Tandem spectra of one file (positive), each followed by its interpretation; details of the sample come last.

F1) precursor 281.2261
strong (>30%): 281.2264 [precursor]
medium (5-30%): 81.0704 [C6H9+] 95.0859 [C7H11+] 131.0859 [C10H11+] 159.1167 [C12H15+] 185.1326 [C14H17+] 187.1486 [C14H19+] 199.1481 [C15H19+] 211.1485 [C16H19+] 225.1643 [C17H21+]
What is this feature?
Composition C21H29+; not identified further. Confidence 1.00. Retention time: 237 s.

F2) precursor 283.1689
strong (>30%): 237.1639 [C18H21+] 283.1695 [precursor]
medium (5-30%): 95.0861 [C7H11+] 107.0856 [C8H11+] 131.0857 [C10H11+] 143.0858 [C11H11+] 147.1170 [C11H15+] 189.0907 [C12H13O2+] 195.1174 [C15H15+] 213.0920 [C14H13O2+]
What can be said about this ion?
Composition C19H23O2+; not identified further. Confidence 0.99. Retention time: 240 s.

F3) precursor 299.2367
strong (>30%): 281.2265 [C21H29+] 299.2367 [precursor]
medium (5-30%): 95.0860 [C7H11+] 109.1015 [C8H13+] 121.1015 [C9H13+] 135.1171 [C10H15+] 147.1170 [C11H15+] 159.1170 [C12H15+] 201.1639 [C15H21+] 271.2421 [C20H31+]
Identity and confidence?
Composition C21H31O+; not identified further. Likely class: Steroids and steroid derivatives. Confidence 1.00. Retention time: 241 s.

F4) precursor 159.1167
strong (>30%): 159.1170 [precursor]
medium (5-30%): 55.9352 105.0703 [C8H9+] 117.0704 [C9H9+] 128.9514 131.0859 [C10H11+] 144.0935 [C11H12+•]
weak (<5%): 76.9338 117.9595 129.0705 [C10H9+]
Identity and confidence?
Composition C12H15+; not identified further. Confidence 1.00. Retention time: 239 s.
Ranked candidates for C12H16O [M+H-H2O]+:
  4,6-dimethyl-1,2,3,4-tetrahydronaphthalen-1-ol, Cc1ccc2c(c1)C(C)CCC2O (9%)
  1,6-dimethyl-3,4-dihydro-2H-naphthalen-1-ol, Cc1ccc2c(c1)CCCC2(C)O (9%)
  4,5-dimethyl-1,2,3,4-tetrahydronaphthalen-1-ol, Cc1cccc2c1C(C)CCC2O (5%)
  2,2,5-trimethyl-1,3-dihydroinden-1-ol, Cc1ccc2c(c1)CC(C)(C)C2O (3%)
  something else (74%)

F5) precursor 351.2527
strong (>30%): 95.0860 [C7H11+] 107.0859 [C8H11+] 133.1013 [C10H13+] 147.1169 [C11H15+] 159.1168 [C12H15+] 279.2108 297.2212 [C21H29O+] 315.2322 [C21H31O2+] 333.2429 [C21H33O3+] 351.2570 [precursor]
What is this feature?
Level 3: related to the [M+H-H2O]+ ion of aphidicolin, CC1(CO)C(O)CCC2(C)C1CCC1CC3CC12CCC3(O)CO, with +CH2O (+30.0106 Da). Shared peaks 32, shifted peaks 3. Ion formula C21H35O4+. The formula is firmer than the structure. Retention time: 240 s.

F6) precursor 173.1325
strong (>30%): 173.1327 [precursor]
medium (5-30%): 105.0703 [C8H9+] 117.0702 [C9H9+] 131.0857 [C10H11+] 145.1012 [C11H13+] 150.0145 158.1089 [C12H14+•]
weak (<5%): 93.0705 [C7H9+] 119.0859 [C9H11+] 122.0199
Best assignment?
Composition C13H17+; not identified further. Confidence 1.00. Retention time: 240 s.

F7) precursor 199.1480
strong (>30%): 199.1483 [precursor]
medium (5-30%): 105.0701 [C8H9+] 143.0855 [C11H11+] 157.1010 [C12H13+] 171.1164 [C13H15+] 187.1053
weak (<5%): 56.9657 69.0708 [C5H9+] 74.0971 129.0696 [C10H9+]
Annotation?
Composition C15H19+; not identified further. Confidence 1.00. Retention time: 241 s.

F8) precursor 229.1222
strong (>30%): 185.0962 [C13H13O+] 187.1119 [C13H15O+] 201.1276 [C14H17O+] 229.1225 [precursor]
medium (5-30%): 145.0651 [C10H9O+] 159.1169 [C12H15+] 169.1013 [C13H13+] 172.0882 [C12H12O+•] 183.1174 [C14H15+] 211.1115 [C15H15O+]
What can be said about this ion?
Composition C15H17O2+; not identified further. Confidence 1.00. Retention time: 238 s.

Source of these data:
Organism or sample type: Rattus norvegicus
Acquired on: Q Exactive
Run details: extract: methanol-water methanol-water (1:1); material: feces; time: time point 3; sleep: ad libitum; latitude and longitude as deposited: 42.06 N, 87.67 W; method: C18 reverse phase, positive mode, Q Exactive; strain: Sprague Dawley; treatment: prebiotic diet (GOS and polydextrose)
Data set: ONR Primary - Stool and Plasma
